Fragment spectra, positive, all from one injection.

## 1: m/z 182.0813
91.054 10
115.977 7
119.044 7
123.043 15
124.045 7
136.075 100 C8H10NO+
141.960 5
147.043 13 C9H7O2+
159.964 12
165.054 70 C9H9O3+
182.082 51 C9H12NO3+ (precursor)
Call: C9H11NO3, seen as [M+H]+. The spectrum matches Tyrosine, NC(Cc1ccc(O)cc1)C(=O)O (MSI level 2). Isomers are not excluded. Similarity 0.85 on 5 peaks. RT = 0.6 min

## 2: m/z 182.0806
84.960 4
91.053 9
97.968 5
121.066 5
123.043 31 C7H7O2+
136.074 100
137.082 5
141.952 6
159.967 16
165.054 90 C9H9O3+
182.081 64 C9H12NO3+ (precursor)
Call: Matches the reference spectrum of Tyrosine. Formula C9H11NO3, ion [M+H]+, structure NC(Cc1ccc(O)cc1)C(=O)O. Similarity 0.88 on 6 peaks. RT = 0.6 min

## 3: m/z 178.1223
91.054 11 C7H7+
106.993 5
119.050 28 C8H7O+
130.998 6
149.011 6
150.012 5
167.020 6
178.122 100 C11H16NO+ (precursor)
Call: Ion formula C11H16NO+; adduct and structure open. (p = 1.00). RT = 2.0 min.
Structure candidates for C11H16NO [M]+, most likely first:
  trimethyl(phenacyl)azanium, C[N+](C)(C)CC(=O)c1ccccc1 (0.16)
  trimethyl-(4-methylbenzoyl)azanium, Cc1ccc(C(=O)[N+](C)(C)C)cc1 (0.10)
  (2-formylphenyl)methyl-trimethylazanium, C[N+](C)(C)Cc1ccccc1C=O (0.09)
  [(E)-2-(4-hydroxyphenyl)ethenyl]-trimethylazanium, C[N+](C)(C)C=Cc1ccc(O)cc1 (0.04)
  not listed (0.61)

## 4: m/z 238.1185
113.070 6
125.072 10
133.082 13
141.019 10
167.123 6
168.914 7
181.068 5
192.980 9
195.113 84 C10H15N2O2+
195.908 7
196.115 13
197.117 7
199.827 13
207.083 6
210.950 7
213.919 13
236.091 8
238.117 100 C11H16N3O3+ (precursor)
Call: Ion formula C11H16N3O3+; adduct and structure open. Another ion of the same compound would help confirm this. (p = 0.95). RT = 2.1 min

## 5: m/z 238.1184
125.069 7
167.118 13 C9H15N2O+
195.112 100 C10H15N2O2+
196.117 15
238.119 81 C11H16N3O3+ (precursor)
Call: Ion formula C11H16N3O3+; adduct and structure open. Another ion of the same compound would help confirm this. (p = 0.96). RT = 2.2 min

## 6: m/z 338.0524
130.086 58
138.010 5
155.038 35 C5H7N4S+ from *Cc1csc(N=C(N)N)n1
156.042 6
171.996 6
189.026 100 C5H9N4S2+ from *SCc1csc(N=C(N)N)n1
190.026 6
191.026 11 C7H5N5S+•
194.084 5
195.112 7
259.079 70 C8H15N6S2+ from *N=C(N)CCSCc1csc(N=C(N)N)n1
260.077 12
261.075 4
338.054 12 C8H16N7O2S3+ (precursor)
Call: [M+H]+ of C8H15N7O2S3: famotidine, NC(N)=Nc1nc(CSCCC(N)=NS(N)(=O)=O)cs1. (p = 0.91). RT = 2.3 min.
Structure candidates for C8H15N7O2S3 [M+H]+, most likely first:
  famotidine, NC(N)=Nc1nc(CSCCC(N)=NS(N)(=O)=O)cs1 (0.91)
  not listed (0.09)

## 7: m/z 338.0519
130.086 20
155.038 24 C5H7N4S+ from *Cc1csc(N=C(N)N)n1
189.026 100 C5H9N4S2+ from *SCc1csc(N=C(N)N)n1
190.027 11
259.079 57 C8H15N6S2+ from *N=C(N)CCSCc1csc(N=C(N)N)n1
338.051 15 C8H16N7O2S3+ (precursor)
Call: [M+H]+ of C8H15N7O2S3: famotidine, NC(N)=Nc1nc(CSCCC(N)=NS(N)(=O)=O)cs1. Class: Azoles. (p = 0.94). RT = 2.3 min.
Structure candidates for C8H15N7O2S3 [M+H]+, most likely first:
  famotidine, NC(N)=Nc1nc(CSCCC(N)=NS(N)(=O)=O)cs1 (0.94)
  not listed (0.06)

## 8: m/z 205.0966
118.064 17
131.067 4
144.084 5
146.060 32 C9H8NO+
159.090 11
188.071 100 C11H10NO2+
189.075 10
205.097 11 C11H13N2O2+ (precursor)
Call: Level 2: Tryptophan | C11H12N2O2 | [M+H]+ | NC(Cc1c[nH]c2ccccc12)C(=O)O The isomer O=C(O)CNCc1c[nH]c2ccccc12 fits about as well. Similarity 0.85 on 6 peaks. RT = 2.3 min

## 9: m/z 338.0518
130.085 5
138.011 5 C5H4N3S+
155.038 23 C5H7N4S+ from *Cc1csc(N=C(N)N)n1
189.026 100 C5H9N4S2+ from *SCc1csc(N=C(N)N)n1
190.028 8
191.022 5
259.079 83 C8H15N6S2+ from *N=C(N)CCSCc1csc(N=C(N)N)n1
260.081 11
261.074 4
338.051 10 C8H16N7O2S3+ (precursor)
Call: [M+H]+ of C8H15N7O2S3: famotidine, NC(N)=Nc1nc(CSCCC(N)=NS(N)(=O)=O)cs1. (p = 0.94). RT = 2.3 min.
Structure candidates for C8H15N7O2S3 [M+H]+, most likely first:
  famotidine, NC(N)=Nc1nc(CSCCC(N)=NS(N)(=O)=O)cs1 (0.94)
  not listed (0.06)

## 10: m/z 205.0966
118.064 18 C8H8N+
132.079 4
144.081 9 C10H10N+
146.060 30 C9H8NO+
147.061 6
159.092 8 C10H11N2+
170.059 5 C11H8NO+
188.070 100 C11H10NO2+
189.072 7
205.095 12 C11H13N2O2+ (precursor)
Call: C11H12N2O2, seen as [M+H]+. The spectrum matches Tryptophan, c1cccc2[nH]cc(CC(N)C(=O)O)c12 (MSI level 2). The spectrum does not separate it from O=C(O)CNCc1c[nH]c2ccccc12. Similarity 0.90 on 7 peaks. RT = 2.3 min

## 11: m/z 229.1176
86.087 4
97.082 4
113.034 22 C4H5N2O2+
114.052 6
115.068 5
116.070 24 C5H10NO2+
128.072 10
141.103 34 C7H13N2O+
141.132 5
142.101 4
158.112 5
162.003 5
166.059 5
169.096 23 C8H13N2O2+
196.060 5
211.107 100 C10H15N2O3+
212.108 7
229.115 23 C10H17N2O4+ (precursor)
Call: Ion C10H17N2O4+, likely [M+H]+ of C10H16N2O4; structure open. Class: Carboxylic acids and derivatives. (p = 0.92). RT = 2.4 min.
Structure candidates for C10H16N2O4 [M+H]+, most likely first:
  CC(C)CC1NC(=O)C(CC(=O)O)NC1=O (0.43)
  2-(5-butan-2-yl-3,6-dioxopiperazin-2-yl)acetic acid, CCC(C)C1NC(=O)C(CC(=O)O)NC1=O (in silico) (0.03)
  not listed (0.54)

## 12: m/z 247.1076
128.061 7
130.063 10
132.079 5
144.081 8 C10H10N+
146.060 7 C9H8NO+
156.081 100 C11H10N+
157.083 10
160.073 5
168.078 5
174.092 36 C11H12NO+
175.095 6
184.075 11 C12H10NO+
188.067 7
201.104 9
202.085 8 C12H12NO2+
229.095 11
230.081 30 C13H12NO3+
247.106 53 C13H15N2O3+ (precursor)
Call: Ion C13H15N2O3+, likely [M+H]+ of C13H14N2O3; structure open. (p = 0.93). RT = 2.5 min.
Structure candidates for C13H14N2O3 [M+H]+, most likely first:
  O=C(O)C1Cc2c([nH]c3ccccc23)C(CO)N1 (0.43)
  2-amino-5-(1H-indol-3-yl)-4-oxopentanoic acid, NC(CC(=O)Cc1c[nH]c2ccccc12)C(=O)O (0.04)
  not listed (0.53)

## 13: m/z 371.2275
89.059 58 C4H9O2+
90.061 12
103.039 7 C4H7O3+
116.071 11
119.061 5
133.086 62 C6H13O3+
134.090 15
177.111 68 C8H17O4+
221.134 8
229.008 7
229.148 5
235.119 9
242.966 8
283.177 9
327.199 9 C14H31O8+
348.992 5
355.164 5
371.227 100 C16H35O9+ (precursor)
Call: Ion formula C16H35O9+; adduct and structure open. (p = 0.98). RT = 2.8 min

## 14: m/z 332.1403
189.045 4 C10H6FN2O+
191.060 5 C10H8FN2O+
203.061 4
204.069 5
205.075 6 C14H9N2+
207.120 3
217.077 4 C12H10FN2O+
231.057 14 C12H8FN2O2+
231.092 5
245.108 30
246.110 6
268.143 4 C16H18N3O+
271.093 4
288.149 45 C16H19FN3O+
289.151 4
314.130 18 C17H17FN3O2+
330.208 3
332.139 100 C17H19FN3O3+ (precursor)
Call: Ion C17H19FN3O3+, likely [M+H]+ of C17H18FN3O3; structure open. Class: Quinolines and derivatives. (p = 1.00). RT = 2.9 min

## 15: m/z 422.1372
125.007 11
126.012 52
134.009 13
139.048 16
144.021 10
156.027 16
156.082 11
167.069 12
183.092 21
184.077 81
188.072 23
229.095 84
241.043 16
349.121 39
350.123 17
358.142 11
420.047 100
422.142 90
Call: No annotation. RT = 2.9 min

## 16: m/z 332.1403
176.074 2
184.066 2
189.045 1 C10H6FN2O+
203.063 5
204.068 6
205.077 6
231.056 5 C12H8FN2O2+
231.088 2
232.062 2
232.096 1 C13H14NO3+
245.107 20
246.111 3
268.147 4
286.136 2 C16H17FN3O+
288.151 26 C16H19FN3O+
289.154 5
314.127 6
332.140 100 C17H19FN3O3+ (precursor)
Call: Ion C17H19FN3O3+, likely [M+H]+ of C17H18FN3O3; structure open. (p = 0.96). RT = 2.9 min

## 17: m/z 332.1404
189.043 5
191.059 3
203.063 7
204.067 5 C14H8N2+•
205.077 6
231.058 7
231.092 4
245.108 20
246.110 3
268.141 3
288.150 41 C16H19FN3O+
289.150 7
314.130 12 C17H17FN3O2+
332.140 100 C17H19FN3O3+ (precursor)
Call: Ion C17H19FN3O3+, likely [M+H]+ of C17H18FN3O3; structure open. (p = 0.95). RT = 3.0 min

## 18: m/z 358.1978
86.095 40 C5H12N+
132.102 29 C6H14NO2+
142.086 53 C7H12NO2+
143.117 41 C7H15N2O+
169.137 27
171.115 41
189.128 22 C13H17O+
199.106 47 C9H15N2O3+
202.104 15
213.120 16
215.143 24 C15H19O+
227.101 100 C10H15N2O4+
228.102 15
232.066 18
259.127 64 C11H19N2O5+
312.189 62
314.215 31
358.196 74 C16H28N3O6+ (precursor)
Call: Ion C16H28N3O6+, likely [M+H]+ of C16H27N3O6; structure open. (p = 0.90). RT = 3.0 min

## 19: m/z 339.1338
86.096 7 C5H12N+
116.069 6
137.061 19
178.084 16
203.080 6 C11H11N2O2+
206.097 12 C15H12N+
208.079 8
217.095 7
234.090 32 C16H12NO+
236.067 9
248.101 7
249.075 10
252.100 22
264.101 21 C17H14NO2+
265.110 7
266.116 100 C17H16NO2+
267.117 7
339.134 28 C19H19N2O4+ (precursor)
Call: Ion C19H19N2O4+, likely [M+H]+ of C19H18N2O4; structure open. Class: Harmala alkaloids. (p = 0.98). RT = 3.1 min.
Structure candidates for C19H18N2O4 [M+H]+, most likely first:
  COc1ccc(C2NC(C(=O)O)Cc3c2[nH]c2ccccc32)cc1O (0.30)
  COc1cc(C2NC(C(=O)O)Cc3c2[nH]c2ccccc32)ccc1O (0.29)
  not listed (0.41)

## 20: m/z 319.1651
132.080 9 C9H10N+
134.061 11
135.066 8
136.078 8
148.075 61 C9H10NO+
149.078 8
166.085 100 C9H12NO2+
167.094 10
176.067 7
194.080 73 C10H12NO3+
259.146 7
273.159 35 C16H21N2O2+
274.163 12
291.169 11 C16H23N2O3+
292.178 7
301.154 47 C17H21N2O3+
302.156 14
319.165 30 C17H23N2O4+ (precursor)
Call: Ion C17H23N2O4+, likely [M+H]+ of C17H22N2O4; structure open. (p = 0.95). RT = 3.6 min

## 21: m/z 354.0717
108.045 3
109.053 1
110.059 6
126.055 4
136.050 3
138.054 21 C7H8NO2+
139.057 1
156.066 1
170.026 17 C7H8NO2S+
171.030 3
185.052 12 C8H7F2N2O+
306.066 1 C14H10F2N3O3+
320.089 1
321.090 1
354.073 100 C15H14F2N3O3S+ (precursor)
Call: C15H13F2N3O3S, [M+H]+: 4'-O-Demethyl pantoprazole sulfide or an isomer (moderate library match). COc1c(CSc2nc3ccc(OC(F)F)cc3[nH]2)[nH]ccc1=O. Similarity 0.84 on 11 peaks. RT = 3.7 min

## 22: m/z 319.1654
120.080 5 C8H10N+
134.062 14
148.075 78 C9H10NO+
149.086 10
166.086 100 C9H12NO2+
176.072 15
177.075 7
194.081 72 C10H12NO3+
195.084 12
231.148 4 C14H19N2O+
253.072 5
273.158 28 C16H21N2O2+
274.160 6
291.167 6
299.139 5
301.152 40
317.152 7
319.163 25 C17H23N2O4+ (precursor)
Call: Ion C17H23N2O4+, likely [M+H]+ of C17H22N2O4; structure open. (p = 0.93). RT = 3.7 min

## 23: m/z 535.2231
130.070 5
156.080 8 C11H10N+
183.091 27 C12H11N2+
184.077 56 C9H11FNO2+
185.080 8
194.061 5 C10H9FNO2+
196.072 4
285.122 4
342.178 21
343.184 14
349.125 28
350.125 4
407.161 4
416.650 4
491.930 5
493.172 11 C23H22FN8O4+
499.260 5
535.224 100 C26H28FN8O4+ (precursor)
Call: Formula only (level 4): C26H27FN8O4, [M+H]+. RT = 4.0 min

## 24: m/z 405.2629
145.101 7 C11H13+
149.095 12
159.115 5
161.137 7
209.133 7 C16H17+
229.160 7
305.228 7
323.234 16
333.214 5
341.247 18 C23H33O2+
351.232 14 C24H31O2+
352.241 5
369.241 74 C24H33O3+
370.244 9
387.252 100 C24H35O4+
388.256 25
403.249 5
405.269 8
Call: Ion C24H37O5+, likely [M+H]+ of C24H36O5; structure open. (p = 0.95). RT = 4.2 min.
Structure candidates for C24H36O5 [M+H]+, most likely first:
  3alpha,11-Dihydroxy-12-oxo-5beta-chol-9(11)-en-24-oic Acid, CC(CCC(=O)O)C1CCC2C3CCC4CC(O)CCC4(C)C3=C(O)C(=O)C12C (0.20)
  7beta-hydroxy-3,12-dioxo-5beta-cholan-24-oate, CC(CCC(=O)O)C1CCC2C3C(O)CC4CC(=O)CCC4(C)C3CC(=O)C12C (0.10)
  2beta,3beta-Dihydroxy-6-oxo-5alpha-chol-7-en-24-oic acid, CC(CCC(=O)O)C1CCC2C3=CC(=O)C4CC(O)C(O)CC4(C)C3CCC21C (0.06)
  CC(CCC(=O)O)C1CC(=O)C2=C3CCC4CC(O)CCC4(C)C3CC(O)C21C (0.06)
  6,7-diketolithocholic acid, CC(CCC(=O)O)C1CCC2C3C(=O)C(=O)C4CC(O)CCC4(C)C3CCC12C (0.03)
  not listed (0.55)

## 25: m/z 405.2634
195.117 7 C15H15+
197.131 5 C15H17+
209.132 6
211.147 6 C16H19+
229.159 5
243.137 8 C16H19O2+
305.224 20 C23H29+
306.229 7
323.236 33 C23H31O+
324.241 6
333.220 9 C24H29O+
351.232 93 C24H31O2+
352.236 19
369.243 92 C24H33O3+
370.245 21
387.252 100 C24H35O4+
388.256 27
405.262 17 C24H37O5+ (precursor)
Call: Level 2: 3a-7,12-diketo-cholanic-acid | C24H36O5 | [M+H]+ | CC(CCC(=O)O)C1CCC2C3C(=O)CC4CC(O)CCC4(C)C3CC(=O)C12C No standard was run, so an isomer is possible. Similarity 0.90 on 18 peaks. RT = 4.3 min

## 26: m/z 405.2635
185.131 6 C14H17+
195.115 6
197.131 5 C15H17+
211.148 9 C16H19+
223.148 6
243.135 6
305.226 18 C23H29+
323.237 30 C23H31O+
324.237 7
333.220 11 C24H29O+
341.247 5 C23H33O2+
351.232 78 C24H31O2+
352.233 20
369.242 81 C24H33O3+
370.246 18
387.253 100 C24H35O4+
388.256 24
405.263 16 C24H37O5+ (precursor)
Call: Neutral formula C24H36O5 ([M+H]+); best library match 3a-7,12-diketo-cholanic-acid, SMILES CC12C(=O)CC3C(C(=O)CC4CC(O)CCC43C)C1CCC2C(C)CCC(=O)O. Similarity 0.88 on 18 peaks. RT = 4.3 min

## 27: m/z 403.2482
133.101 6
145.099 6
197.133 10
209.130 8
225.126 7 C16H17O+
291.173 7 C21H23O+
303.213 6
321.220 10 C23H29O+
331.210 6
339.232 37 C23H31O2+
340.233 11
349.217 18 C24H29O2+
350.218 7
367.226 86 C24H31O3+
368.229 14
369.242 8
385.237 100 C24H33O4+
386.240 24
Call: Level 3: C24H34O5 | [M+H]+ | Dehydrocholic acid or isomer | CC(CCC(=O)O)C1CCC2C3C(=O)CC4CC(=O)CCC4(C)C3CC(=O)C12C. RT = 4.4 min

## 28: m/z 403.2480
195.116 8 C15H15+
197.132 8 C15H17+
211.151 7
221.132 6 C17H17+
257.152 7 C17H21O2+
259.135 5
283.174 5
321.224 13
322.223 7
339.233 40 C23H31O2+
340.237 11
349.215 25 C24H29O2+
367.226 72 C24H31O3+
368.230 13
385.238 100 C24H33O4+
386.242 29
387.244 9
403.248 8 C24H35O5+ (precursor)
Call: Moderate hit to Dehydrocholic acid, CC(CCC(=O)O)C1CCC2C3C(=O)CC4CC(=O)CCC4(C)C3CC(=O)C12C; C24H34O5 as [M+H]+. The formula is firmer than the structure. RT = 4.4 min

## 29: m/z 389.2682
157.100 14 C12H13+
171.116 11 C13H15+
185.131 12 C14H17+
209.133 13 C16H17+
227.143 15 C16H19O+
245.149 17
263.179 13
271.169 20 C18H23O2+
293.193 11
335.237 34 C24H31O+
351.233 32
353.247 100 C24H33O2+
354.250 21
369.240 58
370.246 30
371.258 66 C24H35O3+
387.253 31
389.267 56 C24H37O4+ (precursor)
Call: Ion formula C24H37O4+; adduct and structure open. (p = 1.00). RT = 4.5 min

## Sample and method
Source: Homo sapiens
Mass spectrometer: maXis impact HD
Run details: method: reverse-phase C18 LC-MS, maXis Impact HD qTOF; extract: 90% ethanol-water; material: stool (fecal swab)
Title: American Gut Phase 1 - Metabolomics
